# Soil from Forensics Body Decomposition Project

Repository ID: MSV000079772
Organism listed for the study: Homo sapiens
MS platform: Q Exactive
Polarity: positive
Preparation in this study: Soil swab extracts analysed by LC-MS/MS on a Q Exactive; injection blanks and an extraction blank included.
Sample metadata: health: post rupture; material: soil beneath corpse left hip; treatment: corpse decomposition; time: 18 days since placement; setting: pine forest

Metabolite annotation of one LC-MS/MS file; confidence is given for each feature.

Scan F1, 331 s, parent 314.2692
> 30 %: 76.0399 [C2H6NO2+]
5–30 %: 95.0860 [C7H11+] / 81.0705 [C6H9+] / 109.1015 [C8H13+] / 85.1017 [C6H13+] / 83.0861 [C6H11+] / 97.1016 [C7H13+] / 239.2368 [C16H31O+ loss of C2H5NO2] / 123.1170 [C9H15+ loss of C9H21NO3]
≤ 5 %: 153.1273 / 77.0432 / 137.1326 [C10H17+ loss of C8H19NO3] / 187.1119 / 111.1171 [C8H15+] / 121.1014 / 314.2683 [C18H36NO3+ (precursor)] / 279.2317
Call: Putatively N-palmitoylglycine (C18H35NO3, [M+H]+): CCCCCCCCCCCCCCCC(=O)NCC(=O)O The spectrum does not place double bonds or branches. (Organic acids and derivatives / Carboxylic acids and derivatives)

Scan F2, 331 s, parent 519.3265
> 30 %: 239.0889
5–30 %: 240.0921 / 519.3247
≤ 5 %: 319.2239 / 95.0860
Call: Not annotated.

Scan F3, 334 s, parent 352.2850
> 30 %: 352.2845 [C21H38NO3+ (precursor)] / 334.2738 [C21H36NO2+ loss of H2O] / 308.2946 [C20H38NO+ loss of CO2] / 95.0860 [C7H11+]
5–30 %: 81.0695 [C6H9+] / 293.2108 [C18H29O3+ loss of C3H9N] / 109.1015 [C8H13+] / 90.0545 [C3H8NO2+] / 116.0709 [C5H10NO2+] / 83.0851 [C6H11+] / 335.2910 / 121.1014 / 316.2633 [C21H34NO+ loss of 2 H2O] / 309.2979 / 97.1016 [C7H13+] / 135.1169 / 123.1170 [C9H15+] / 107.0859 [C8H11+] / 296.2584 [C18H34NO2+ loss of C3H4O] / 93.0704 [C7H9+] / 336.2939 / 149.1325 [C11H17+] / 79.0539 [C6H7+] / 277.2162 [C18H29O2+ loss of C3H9NO]
≤ 5 %: 125.0964 / 133.1011 / 118.0865 [C5H12NO2+] / 137.1325 [C10H17+] / 119.0857 [C9H11+] / 111.1169 [C8H15+] / 182.1540 [C11H20NO+ loss of C10H18O2] / 99.0809 [C6H11O+] / 97.0642 [C6H9O+] / 161.1325 [C12H17+ loss of C9H21NO3] / 294.2790 [C19H36NO+ loss of C2H2O2] / 151.1107
Call: The ion is C21H38NO3+.

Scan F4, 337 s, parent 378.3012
> 30 %: 360.2894 [C23H38NO2+ loss of H2O] / 208.2058 [C14H26N+ loss of C9H14O3] / 378.3005 [C23H40NO3+ (precursor)] / 234.1850 [C15H24NO+ loss of C8H16O2] / 361.2928
5–30 %: 125.0962 / 116.0708 [C5H10NO2+] / 97.1016 [C7H13+] / 107.0858 [C8H11+] / 262.2162 [C17H28NO+ loss of C6H12O2] / 209.2092 / 189.1119 / 79.0548 [C6H7+] / 81.0704 [C6H9+] / 164.1069 [C10H14NO+] / 83.0861 [C6H11+] / 135.0804 [C9H11O+] / 235.1880 / 342.2792 [C23H36NO+ loss of 2 H2O] / 109.1014 [C8H13+] / 93.0703 [C7H9+] / 332.2945 [C22H38NO+ loss of CH2O2] / 153.0909 [C9H13O2+]
≤ 5 %: 99.0808 / 280.2263 / 95.0859 / 138.1275 / 263.2190 / 150.1277 / 89.0602 / 362.2984 / 206.1898 / 314.2836 / 126.0221 / 126.0995 / 118.0863
Call: The ion is C23H40NO3+.

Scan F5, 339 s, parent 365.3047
> 30 %: 277.2160 [C18H29O2+ loss of C5H12O] / 88.1126 / 81.0705 [C6H9+] / 95.0859 [C7H11+] / 93.0703 [C7H9+] / 107.0858 [C8H11+] / 135.1168 / 109.1015 [C8H13+] / 121.1013 / 99.0808 [C6H11O+]
5–30 %: 151.1138 / 133.1012 / 97.1016 [C7H13+] / 161.1324 [C12H17+] / 79.0548 [C6H7+] / 147.1167 [C11H15+] / 83.0861 [C6H11+] / 200.2372 / 149.1326 [C11H17+] / 119.0857 [C9H11+] / 105.0702 [C8H9+] / 259.2059 / 278.2194 / 125.0962 / 139.1117 [C9H15O+] / 91.0557 / 189.1146 / 163.1117 [C11H15O+] / 295.2267 [C18H31O3+ loss of C5H10] / 175.1506 / 241.1948 / 145.1012 [C11H13+] / 123.1171 [C9H15+] / 131.0856 [C10H11+] / 97.0653 [C6H9O+] / 365.3084 [C23H41O3+ (precursor)]
Call: The ion is C23H41O3+.
